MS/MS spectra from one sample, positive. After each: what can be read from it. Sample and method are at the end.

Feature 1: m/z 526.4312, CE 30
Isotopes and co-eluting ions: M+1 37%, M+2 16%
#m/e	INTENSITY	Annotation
59.0605	14
88.1121	27
89.0596	100
133.0858	85
177.1127	33
203.2256	14
219.0422	19
273.1549	13
327.2009	29	C14H31O8+ (loss of C13H29N)
407.8995	14
Annotation?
Composition C27H60NO8+; not identified further. Class: Organooxygen compounds. Confidence 0.94. RT = 939 s

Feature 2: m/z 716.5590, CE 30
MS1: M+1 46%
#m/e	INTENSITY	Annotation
81.0698	5	C6H9+
83.0855	5	C6H11+
89.0594	5
95.0855	7	C7H11+
97.1006	4	C7H13+
109.1011	4	C8H13+
123.1177	4
133.0869	5
135.1168	5	C10H15+
294.3171	7
311.2591	5
325.2735	100	C20H37O3+
339.2900	13
392.2913	19	C20H43NO4P+
575.5390	5	C38H71O3+ (loss of C2H8NO4P)
Best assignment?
Composition C40H79NO7P+; not identified further. Class: Glycerophospholipids. Confidence 0.99. RT = 940 s

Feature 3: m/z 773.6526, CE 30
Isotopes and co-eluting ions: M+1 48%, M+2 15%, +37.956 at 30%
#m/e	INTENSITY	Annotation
184.0731	100	C5H15NO4P+
605.5551	5
632.5712	5	C37H79NO4P+ (loss of C7H11NO2)
What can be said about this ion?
[M+H]+ of SM 39:1;O2, C44H89N2O6P (rule-based lipid annotation). Only the total of carbons and double bonds is known. RT = 940 s

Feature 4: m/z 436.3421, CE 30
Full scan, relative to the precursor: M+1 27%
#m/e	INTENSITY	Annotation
57.0698	9	C4H9+
59.0603	6
71.0854	14	C5H11+
74.0964	5
88.1118	4
149.0231	100	C8H5O3+
167.0338	23	C8H7O4+
What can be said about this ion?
Ion C26H46NO4+, likely [M+NH4]+ of C26H42O4; structure open. Class: Benzene and substituted derivatives. Confidence 0.97. RT = 941 s

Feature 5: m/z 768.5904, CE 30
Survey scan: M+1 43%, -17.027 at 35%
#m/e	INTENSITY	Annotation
81.0701	11	C6H9+
83.0854	55	C6H11+
85.1009	13	C6H13+
95.0852	12	C7H11+
97.1008	57	C7H13+
107.0871	8
111.1163	38	C8H15+
120.9665	10
125.1333	12
164.0082	19
332.2946	16	C22H38NO+
605.5516	13	C42H71NO+•
627.5692	100	C42H75O3+ (loss of C2H8NO4P)
628.5710	31
725.4952	8
726.5297	13
Annotation?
Composition C44H83NO7P+; not identified further. Class: Glycerophospholipids. Confidence 0.94. RT = 941 s

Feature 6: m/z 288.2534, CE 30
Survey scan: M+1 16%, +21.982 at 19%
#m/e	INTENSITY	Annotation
88.0756	47	C4H10NO+
101.0261	11
106.0858	100	C4H12NO2+ (loss of C12H22O)
227.2004	23	C14H27O2+ (loss of C2H7NO)
288.2553	15	C16H34NO3+ precursor
What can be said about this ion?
Lauryl diethanolamide, CCCCCCCCCCCC(=O)N(CCO)CCO or a close isomer (C16H33NO3, [M+H]+). Class: Fatty Acyls. Confidence 0.99. RT = 942 s.
Structure candidates for C16H33NO3 [M+H]+, most likely first: 0.16 Lauryl diethanolamide, CCCCCCCCCCCC(=O)N(CCO)CCO; 0.84 not listed

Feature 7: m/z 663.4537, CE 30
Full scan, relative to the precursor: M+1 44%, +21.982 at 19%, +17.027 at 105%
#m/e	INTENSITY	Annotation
439.2040	27
495.2650	100	C30H40O4P+ (loss of C12H24)
496.2697	6
551.3288	54	C34H48O4P+ (loss of C8H16)
552.3350	5
607.3887	20	C38H56O4P+ (loss of C4H8)
663.4499	4	C42H64O4P+ precursor
Annotation?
C42H63O4P, seen as [M+H]+. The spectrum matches Tris(2,4-di-tert-butylphenyl)phosphate, CC(C)(C)c1ccc(OP(=O)(Oc2ccc(C(C)(C)C)cc2C(C)(C)C)Oc2ccc(C(C)(C)C)cc2C(C)(C)C)c(C(C)(C)C)c1 (MSI level 2). Belongs to Organic acids and derivatives / Organic phosphoric acids and derivatives. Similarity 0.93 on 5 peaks. RT = 942 s

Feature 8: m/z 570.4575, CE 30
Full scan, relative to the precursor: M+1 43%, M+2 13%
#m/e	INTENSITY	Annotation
89.0593	100	C4H9O2+
133.0856	100	C6H13O3+
134.9595	19
177.1115	34	C8H17O4+
263.2712	19
371.2274	24	C16H35O9+ (loss of C13H29N)
What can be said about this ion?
Ion C29H64NO9+, likely [M+NH4]+ of C29H60O9; structure open. Class: Organooxygen compounds. Confidence 0.94. RT = 942 s.
Structure candidates for C29H60O9 [M+NH4]+, most likely first: 0.26 CCCCCCCCCCCC(C)OCCOCCOCCOCCOCCOCCOCCOCCO; 0.14 CCCCCCCCCCCCCOCCOCCOCCOCCOCCOCCOCCOCCO; 0.04 CCCCCCCCCCC(CC)OCCOCCOCCOCCOCCOCCOCCOCCO (in silico); 0.03 CCCCCCC(CCCCCC)OCCOCCOCCOCCOCCOCCOCCOCCO (in silico); 0.53 not listed

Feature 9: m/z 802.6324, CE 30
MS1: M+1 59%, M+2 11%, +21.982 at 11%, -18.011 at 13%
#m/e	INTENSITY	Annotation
184.0732	100	C5H15NO4P+
Which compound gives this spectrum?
Fragments are those of a phosphatidylcholine. Mass fits PC 37:1, C45H88NO8P, as [M+H]+. RT = 942 s

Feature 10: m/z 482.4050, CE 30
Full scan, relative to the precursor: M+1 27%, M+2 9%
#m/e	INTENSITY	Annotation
89.0596	100
118.9593	15
133.0859	82
177.1118	36
283.1753	50	C12H27O7+ (loss of C13H29N)
410.4434	16
448.1892	15
Best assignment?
Ion C25H56NO7+, likely [M+NH4]+ of C25H52O7; structure open. Class: Organooxygen compounds. Confidence 0.92. RT = 942 s.
Structure candidates for C25H52O7 [M+NH4]+, most likely first: 0.28 CCCCCCCCCCCCCOCCOCCOCCOCCOCCOCCO; 0.06 CCCCCCCCCCCC(C)OCCOCCOCCOCCOCCOCCO (in silico); 0.66 not listed

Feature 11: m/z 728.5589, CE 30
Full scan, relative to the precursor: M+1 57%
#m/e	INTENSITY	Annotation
81.0697	9	C6H9+
83.0858	4	C6H11+
95.0855	9	C7H11+
97.0647	4	C6H9O+
97.1014	6	C7H13+
109.1007	8	C8H13+
133.1011	4	C10H13+
135.1171	5	C10H15+
161.1329	5	C12H17+
245.2258	4	C18H29+
294.3165	9
307.2973	4
325.2729	9	C20H37O3+
337.2738	100	C21H37O3+
338.2762	8
392.2927	21	C20H43NO4P+
Best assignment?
Composition C41H79NO7P+; not identified further. Class: Glycerophospholipids. Confidence 1.00. RT = 943 s

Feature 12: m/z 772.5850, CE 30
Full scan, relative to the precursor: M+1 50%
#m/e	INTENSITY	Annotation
81.0697	7	C6H9+
83.0854	7	C6H11+
95.0854	10	C7H11+
97.1009	8	C7H13+
109.1008	6	C8H13+
111.1168	4	C8H15+
121.1008	4	C9H13+
123.1166	4	C9H15+
184.0732	18	C5H15NO4P+
265.2523	6	C18H33O+
293.2837	7	C20H37O+
631.5656	100	C41H75O4+ (loss of C2H8NO4P)
632.5696	13
What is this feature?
Composition C43H83NO8P+; not identified further. Class: Glycerophospholipids. Confidence 1.00. RT = 943 s

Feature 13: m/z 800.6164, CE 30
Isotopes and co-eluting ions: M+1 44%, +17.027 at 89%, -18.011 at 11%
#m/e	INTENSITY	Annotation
184.0731	100	C5H15NO4P+
185.0759	8
Which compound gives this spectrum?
Composition C45H87NO8P+; not identified further. Class: Glycerophospholipids. Confidence 1.00. RT = 944 s

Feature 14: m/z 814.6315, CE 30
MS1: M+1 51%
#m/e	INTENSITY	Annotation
184.0733	100	C5H15NO4P+
Best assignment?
Ion C46H89NO8P+, likely [M+H]+ of C46H88NO8P; structure open. Class: Glycerophospholipids. Confidence 1.00. RT = 944 s

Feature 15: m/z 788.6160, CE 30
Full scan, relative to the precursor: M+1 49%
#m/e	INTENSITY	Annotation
184.0732	100	C5H15NO4P+
What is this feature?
Ion C44H87NO8P+, likely [M+H]+ of C44H86NO8P; structure open. Class: Glycerophospholipids. Confidence 0.99. RT = 944 s

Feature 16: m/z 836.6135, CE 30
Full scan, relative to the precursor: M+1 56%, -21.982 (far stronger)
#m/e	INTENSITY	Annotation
146.9816	100	C2H5NaO4P+
184.0735	15
207.8808	7
275.2982	8
459.5048	8
526.4361	7
631.5654	35	C41H75O4+
653.5455	69
777.5375	52	C43H79NaO8P+ (loss of C3H9N)
836.6142	21	C46H88NNaO8P+ precursor
What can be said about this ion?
Lipid PC 38:2 (C46H88NO8P, [M+Na]+); chains and positions are not fixed. This ion alone may not settle the call. Confidence 0.93. RT = 945 s

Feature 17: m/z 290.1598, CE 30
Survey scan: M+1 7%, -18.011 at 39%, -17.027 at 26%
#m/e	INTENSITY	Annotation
169.0860	100	C9H13O3+ (loss of C4H11NO3)
225.9918	24
227.1282	37	C12H19O4+ (loss of CH5NO2)
247.7203	24
Best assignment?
Composition C13H24NO6+; not identified further. Confidence 0.90. RT = 945 s.
Structure candidates for C13H23NO6 [M+H]+, most likely first: 0.18 diethyl 2-[(2S)-4-methyl-1-nitropentan-2-yl]propanedioate, CCOC(=O)C(C(=O)OCC)C(CC(C)C)C[N+](=O)[O-]; 0.82 not listed

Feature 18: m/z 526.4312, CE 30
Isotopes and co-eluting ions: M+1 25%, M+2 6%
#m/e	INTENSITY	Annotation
89.0594	76
133.0858	100
177.1137	18
327.2012	28	C14H31O8+ (loss of C13H29N)
354.1840	12
485.1355	13
Annotation?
Ion C27H60NO8+, likely [M+NH4]+ of C27H56O8; structure open. Class: Organooxygen compounds. Confidence 0.97. RT = 945 s.
Structure candidates for C27H56O8 [M+NH4]+, most likely first: 0.19 CCCCCCCCCCCCCOCCOCCOCCOCCOCCOCCOCCO; 0.10 CCCCCCCCCCCC(C)OCCOCCOCCOCCOCCOCCOCCO (in silico); 0.71 not listed

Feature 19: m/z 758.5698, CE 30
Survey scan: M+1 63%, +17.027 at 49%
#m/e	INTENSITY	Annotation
81.0700	9	C6H9+
95.0854	13	C7H11+
184.0736	100	C5H15NO4P+
564.0894	9
617.5496	74	C40H73O4+ (loss of C2H8NO4P)
Best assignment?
Composition C42H81NO8P+; not identified further. Class: Glycerophospholipids. Confidence 1.00. RT = 945 s

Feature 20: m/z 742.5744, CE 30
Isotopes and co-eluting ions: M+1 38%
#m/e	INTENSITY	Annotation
81.0697	4	C6H9+
83.0857	6	C6H11+
85.1013	6	C6H13+
95.0856	11	C7H11+
97.1011	8	C7H13+
109.1008	7	C8H13+
121.1015	4	C9H13+
123.1172	4	C9H15+
135.1172	4	C10H15+
149.1329	5	C11H17+
265.2522	4	C18H33O+
306.3152	7	C21H40N+
339.2888	100	C21H39O3+
340.2932	6
353.3082	5
404.2913	23	C21H43NO4P+
601.5576	12
Identity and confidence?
Ion formula probably C42H81NO7P+. RT = 945 s

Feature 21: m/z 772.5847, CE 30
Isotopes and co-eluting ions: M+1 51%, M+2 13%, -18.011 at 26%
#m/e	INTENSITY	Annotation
83.0852	4	C6H11+
95.0853	8	C7H11+
109.1007	6	C8H13+
111.1168	5	C8H15+
167.9802	6
184.0730	100	C5H15NO4P+
605.5510	6
631.5665	6	C41H75O4+ (loss of C2H8NO4P)
632.5704	19
633.5718	60
731.5027	4
What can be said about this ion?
Composition C43H83NO8P+; not identified further. Class: Glycerophospholipids. Confidence 0.99. RT = 946 s

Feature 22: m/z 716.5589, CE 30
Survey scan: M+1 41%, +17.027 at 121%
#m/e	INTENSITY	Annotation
83.0855	5	C6H11+
95.0853	8	C7H11+
97.1010	6	C7H13+
109.1013	4	C8H13+
121.1015	4	C9H13+
135.1171	5	C10H15+
280.3004	7
293.2859	4
325.2747	5
339.2891	100	C21H39O3+
340.2914	7
378.2766	20	C19H41NO4P+
What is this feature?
Composition C40H79NO7P+; not identified further. Class: Glycerophospholipids. Confidence 1.00. RT = 946 s

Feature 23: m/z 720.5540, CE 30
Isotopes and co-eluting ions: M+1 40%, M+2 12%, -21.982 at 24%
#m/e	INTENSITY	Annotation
81.0701	5	C6H9+
83.0857	5	C6H11+
85.1013	7	C6H13+
95.0857	9	C7H11+
97.1010	6	C7H13+
109.1012	6	C8H13+
239.2371	4	C16H31O+
579.4155	5
579.5343	100	C37H71O4+ (loss of C2H8NO4P)
580.5417	10
Best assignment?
Lipid: PE 34:0 (C39H78NO8P, [M+H]+). Sum composition; the individual chains are not resolved. RT = 946 s

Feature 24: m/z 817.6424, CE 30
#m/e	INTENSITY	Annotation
88.1118	21	C5H14N+
184.0730	100	C5H15NO4P+
185.0766	26
186.0782	14
589.5569	34
788.2654	5
Identity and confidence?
Composition C45H90N2O8P+; not identified further. This ion alone may not settle the call. Confidence 0.96. RT = 947 s

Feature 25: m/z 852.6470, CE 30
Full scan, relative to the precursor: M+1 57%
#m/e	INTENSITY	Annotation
184.0731	100	C5H15NO4P+
What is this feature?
Composition C49H91NO8P+; not identified further. Class: Glycerophospholipids. Confidence 0.90. RT = 947 s

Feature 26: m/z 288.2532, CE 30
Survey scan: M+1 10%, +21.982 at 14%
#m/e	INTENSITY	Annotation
88.0757	48	C4H10NO+
106.0858	100	C4H12NO2+ (loss of C12H22O)
196.8691	11
208.8501	14
227.2008	26	C14H27O2+ (loss of C2H7NO)
288.2532	19	C16H34NO3+ precursor
Which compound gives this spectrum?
Lauryl diethanolamide, CCCCCCCCCCCC(=O)N(CCO)CCO or a close isomer (C16H33NO3, [M+H]+). Class: Fatty Acyls. Confidence 0.98. RT = 948 s.
Structure candidates for C16H33NO3 [M+H]+, most likely first: 0.16 Lauryl diethanolamide, CCCCCCCCCCCC(=O)N(CCO)CCO; 0.84 not listed

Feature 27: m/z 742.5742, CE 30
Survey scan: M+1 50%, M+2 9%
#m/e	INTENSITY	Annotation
81.0697	7	C6H9+
83.0855	6	C6H11+
93.0697	5	C7H9+
95.0857	15	C7H11+
97.1010	7	C7H13+
109.1009	7	C8H13+
121.1010	5	C9H13+
135.1168	8	C10H15+
240.1144	4
265.2499	5
306.3159	8	C21H40N+
307.3192	7
339.2896	100	C21H39O3+
339.3421	6
340.2927	82
404.2917	22	C21H43NO4P+
405.2944	17
602.5530	5
What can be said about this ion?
Ion formula probably C42H81NO7P+. RT = 948 s

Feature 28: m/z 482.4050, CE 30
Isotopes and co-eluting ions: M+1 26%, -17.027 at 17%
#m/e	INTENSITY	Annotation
89.0597	100
127.9576	23
133.0860	97
177.1126	39
283.1748	55	C12H27O7+ (loss of C13H29N)
417.9683	28
Identity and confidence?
Ion C25H56NO7+, likely [M+NH4]+ of C25H52O7; structure open. Class: Organooxygen compounds. Confidence 0.92. RT = 948 s.
Structure candidates for C25H52O7 [M+NH4]+, most likely first: 0.28 CCCCCCCCCCCCCOCCOCCOCCOCCOCCOCCO; 0.06 CCCCCCCCCCCC(C)OCCOCCOCCOCCOCCOCCO (in silico); 0.66 not listed

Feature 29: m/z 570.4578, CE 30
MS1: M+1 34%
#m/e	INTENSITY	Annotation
82.9699	13
89.0594	82	C4H9O2+
133.0857	100	C6H13O3+
142.9367	14
371.2253	16
381.1941	13
405.9187	15
What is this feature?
Ion C29H64NO9+, likely [M+NH4]+ of C29H60O9; structure open. Class: Organooxygen compounds. Confidence 0.92. RT = 948 s.
Structure candidates for C29H60O9 [M+NH4]+, most likely first: 0.26 CCCCCCCCCCCC(C)OCCOCCOCCOCCOCCOCCOCCOCCO; 0.14 CCCCCCCCCCCCCOCCOCCOCCOCCOCCOCCOCCOCCO; 0.04 CCCCCCCCCCC(CC)OCCOCCOCCOCCOCCOCCOCCOCCO (in silico); 0.03 CCCCCCC(CCCCCC)OCCOCCOCCOCCOCCOCCOCCOCCO (in silico); 0.53 not listed

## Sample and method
Instrument: Thermo Orbitrap ID-X Tribrid
Method: positive mode lipidomics, C18
Run type: pooled QC
Sample: chromatography: Reversed phase; Thermo Accucore Vanquish C18+ UHPLC (100 x 2.1mm, 1.5um); material: Worms
Dataset: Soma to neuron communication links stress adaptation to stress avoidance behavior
